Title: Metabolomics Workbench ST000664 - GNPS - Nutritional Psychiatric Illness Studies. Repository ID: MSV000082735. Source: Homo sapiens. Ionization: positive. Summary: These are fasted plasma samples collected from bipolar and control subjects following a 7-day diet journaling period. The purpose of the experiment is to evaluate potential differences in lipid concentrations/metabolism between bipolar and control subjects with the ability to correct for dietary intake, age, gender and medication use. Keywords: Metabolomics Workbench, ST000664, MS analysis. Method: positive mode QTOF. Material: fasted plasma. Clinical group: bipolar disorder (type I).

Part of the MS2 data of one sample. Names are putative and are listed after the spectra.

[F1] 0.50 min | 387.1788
strong (>30%): 105.071 [C8H9+] 387.180 [precursor]
medium (5-30%): 121.065 [C8H9O+] 267.117 [C21H15+ (CH12O6 lost)]
weak (<5%): 369.172 [C22H25O5+ (H2O lost)]
[F2] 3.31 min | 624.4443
strong (>30%): 165.092 [C10H13O2+] 431.387 [C29H51O2+ (C6H11NO6 lost)] 624.443 [precursor]
medium (5-30%): 607.428
[F3] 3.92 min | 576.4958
strong (>30%): 279.232 [C18H31O2+] 559.471 [C36H63O4+ (NH3 lost)] 576.495 [precursor]
medium (5-30%): 81.073 447.348 [C28H47O4+ (C8H19N lost)] 517.334 523.456 541.462 [C36H61O3+ (H2O + NH3 lost)]
weak (<5%): 261.215 375.326 [C25H43O2+]
[F4] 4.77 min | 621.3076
strong (>30%): 509.185 [C25H35O7P2+ (C8H16 lost)] 565.247 [C29H43O7P2+ (C4H8 lost)] 621.308 [precursor]
medium (5-30%): 223.052 [C11H12O3P+] 271.206 [C19H27O+] 279.115 [C15H20O3P+] 335.177 453.122 [C21H27O7P2+ (C12H24 lost)]
weak (<5%): 215.143 [C15H19O+] 397.060 [C17H19O7P2+] 433.153 [C19H31O7P2+ (C14H20 lost)]
[F5] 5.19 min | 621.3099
strong (>30%): 509.185 [C25H35O7P2+ (C8H16 lost)] 621.308 [precursor]
medium (5-30%): 223.052 [C11H12O3P+] 279.113 335.181 [C26H23+] 453.122 [C21H27O7P2+ (C12H24 lost)] 565.244
weak (<5%): 215.143 [C15H19O+] 241.195 [C18H25+] 271.202 297.128 [C22H17O+] 427.015 433.143 556.258 603.026
[F6] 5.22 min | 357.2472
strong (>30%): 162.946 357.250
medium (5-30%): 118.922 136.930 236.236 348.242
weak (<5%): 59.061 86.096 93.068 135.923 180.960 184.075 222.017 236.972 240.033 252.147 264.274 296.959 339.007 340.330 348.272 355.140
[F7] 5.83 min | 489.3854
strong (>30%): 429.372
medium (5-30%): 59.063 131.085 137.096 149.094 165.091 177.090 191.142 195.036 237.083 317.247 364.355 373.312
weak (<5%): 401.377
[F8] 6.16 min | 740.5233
strong (>30%): 599.501 [C39H67O4+ (C2H8NO4P lost)]
medium (5-30%): 184.073 [C5H15NO4P+]
[F9] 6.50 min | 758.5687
strong (>30%): 184.073 [C5H15NO4P+] 758.564 [precursor]
medium (5-30%): 756.134
weak (<5%): 86.098 125.000 [C2H6O4P+] 184.850 184.963 185.068 185.169 496.338 [C24H51NO7P+]
[F10] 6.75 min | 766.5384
strong (>30%): 184.074 [C5H15NO4P+] 625.517
weak (<5%): 760.581
[F11] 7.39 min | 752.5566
strong (>30%): 361.274 [C23H37O3+] 392.292 [C20H43NO4P+] 611.539 [C41H71O3+ (C2H8NO4P lost)] 752.555 [precursor]
medium (5-30%): 484.281 [C25H43NO6P+]
weak (<5%): 203.179 [C15H23+] 294.315 [C20H40N+] 307.299 [C21H39O+] 734.544
[F12] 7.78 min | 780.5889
strong (>30%): 389.303 [C25H41O3+] 780.585 [precursor]
medium (5-30%): 392.292 [C20H43NO4P+] 639.569 [C43H75O3+ (C2H8NO4P lost)]
weak (<5%): 512.315
[F13] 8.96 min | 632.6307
strong (>30%): 264.268 [C18H34N+] 632.630 [precursor]
medium (5-30%): 282.279 [C18H36NO+] 614.619
weak (<5%): 252.269 [C17H34N+] 602.617
[F14] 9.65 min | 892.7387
strong (>30%): 575.504 [C37H67O4+] 577.515 578.519 579.521 592.501 593.505 [C36H67NO5+•] 603.530 618.512 [C38H68NO5+] 619.521 [C38H69NO5+•] 875.754
medium (5-30%): 337.272 339.294 549.485 [C35H65O4+] 573.483 591.502 595.472 [C39H63O4+] 597.488 [C39H65O4+] 601.528 604.543 605.534 617.518 857.752
[F15] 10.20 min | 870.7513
strong (>30%): 549.485 [C35H65O4+] 597.485 [C39H65O4+] 870.747 [precursor]
medium (5-30%): 313.273 [C19H37O3+] 523.468 551.501 [C35H67O4+] 571.469 [C37H63O4+] 573.485 [C37H65O4+] 575.501 [C37H67O4+] 577.516 [C37H69O4+] 599.500 [C39H67O4+] 603.531 [C39H71O4+] 625.516 [C41H69O4+] 853.723
weak (<5%): 203.179 [C15H23+] 269.226 [C20H29+] 285.222 [C20H29O+] 287.237 [C20H31O+] 311.259 [C19H35O3+] 601.516 [C39H69O4+] 835.710
[F16] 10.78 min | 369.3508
strong (>30%): 369.351 [precursor]
medium (5-30%): 81.072 95.087 109.102 [C8H13+] 119.086 [C9H11+] 133.101 [C10H13+] 135.117 [C10H15+] 147.117 [C11H15+] 149.133 [C11H17+] 161.133 [C12H17+] 175.148 [C13H19+ (C14H26 lost)] 215.179 [C16H23+ (C11H22 lost)] 243.211 [C18H27+ (C9H18 lost)] 259.242 [C19H31+ (C8H14 lost)]
weak (<5%): 121.102 [C9H13+] 189.164 [C14H21+ (C13H24 lost)] 201.164 [C15H21+ (C12H24 lost)] 203.179 [C15H23+ (C12H22 lost)] 233.227 [C17H29+ (C10H16 lost)] 257.227 [C19H29+ (C8H16 lost)] 273.257 [C20H33+ (C7H12 lost)] 287.273 [C21H35+ (C6H10 lost)]
[F17] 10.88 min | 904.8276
strong (>30%): 577.515 603.530 605.545 631.561 904.824 [precursor]
medium (5-30%): 265.253 [C18H33O+] 575.501 [C37H67O4+] 607.159 607.558 887.801 901.924
weak (<5%): 579.531
[F18] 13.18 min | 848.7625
strong (>30%): 575.501 [C37H67O4+] 848.766 [precursor]
medium (5-30%): 549.485 [C35H65O4+] 551.500 577.517 [C37H69O4+]
weak (<5%): 603.535 [C39H71O4+]

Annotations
F1 (387.1788): C22H27O6+; most likely C22H26O6 as [M+H]+. No structure assigned.
Ranked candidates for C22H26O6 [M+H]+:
Cc1ccc(C2OC3COC(c4ccc(C)cc4)OC3C(C(O)CO)O2)cc1 (51%)
Cc1ccc(C2OCC(C3OC(c4ccc(C)cc4)OC3C(O)CO)O2)cc1 (5%)
Cc1ccc(C2OCC(C(O)C(O)C3COC(c4ccc(C)cc4)O3)O2)cc1 (4%)
not listed (40%)
F2 (624.4443): C35H62NO8+; most likely C35H58O8 as [M+NH4]+. No structure assigned.
Ranked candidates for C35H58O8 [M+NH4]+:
Cc1c(C)c2c(c(C)c1OC1OC(C(=O)O)C(O)C(O)C1O)CCC(C)(CCCC(C)CCCC(C)CCCC(C)C)O2 (in silico) (23%)
not listed (77%)
F3 (576.4958): C36H66NO4+; most likely C36H62O4 as [M+NH4]+. No structure assigned.
F4 (621.3076): C33H51O7P2+; most likely C33H50O7P2 as [M+H]+. No structure assigned.
Ranked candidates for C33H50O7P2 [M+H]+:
CC(C)(C)c1ccc(OP2OCC3(CO2)COP(=O)(Oc2ccc(C(C)(C)C)cc2C(C)(C)C)OC3)c(C(C)(C)C)c1 (30%)
CC(C)(C)c1ccc(OP2(=O)OCC3(CO2)COP(=O)(c2ccc(C(C)(C)C)cc2C(C)(C)C)OC3)c(C(C)(C)C)c1 (in silico) (4%)
not listed (66%)
F5 (621.3099): C33H51O7P2+; most likely C33H50O7P2 as [M+H]+. No structure assigned.
Ranked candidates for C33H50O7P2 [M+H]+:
CC(C)(C)c1ccc(OP2OCC3(CO2)COP(=O)(Oc2ccc(C(C)(C)C)cc2C(C)(C)C)OC3)c(C(C)(C)C)c1 (30%)
CC(C)(C)c1ccc(OP2(=O)OCC3(CO2)COP(=O)(c2ccc(C(C)(C)C)cc2C(C)(C)C)OC3)c(C(C)(C)C)c1 (in silico) (4%)
not listed (66%)
F6 (357.2472): No confident match or formula.
F7 (489.3854): Not annotated.
F8 (740.5233): Composition C41H75NO8P+; not identified further. Likely class: Glycerophospholipids.
F9 (758.5687): Level 3: PC 34:2 | C42H80NO8P | [M+H]+.
F10 (766.5384): Composition C43H77NO8P+; not identified further. Likely class: Glycerophospholipids.
F11 (752.5566): Lipid PE O-38:5 (C43H78NO7P, [M+H]+); chains and positions are not fixed.
F12 (780.5889): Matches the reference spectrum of PE O-40:5: C45H82NO7P, ion [M+H]+.
F13 (632.6307): Composition C42H82NO2+; not identified further. Likely class: Sphingolipids.
F14 (892.7387): The ion is best explained as C57H98NO6+.
F15 (870.7513): [M+NH4]+ of TG 52:5, C55H96O6 (rule-based lipid annotation).
F16 (369.3508): Composition C27H45+; not identified further.
F17 (904.8276): Formula only (level 4): ion C57H110NO6+; adduct uncertain.
F18 (848.7625): Lipid: TG 50:2 (C53H98O6, [M+NH4]+).
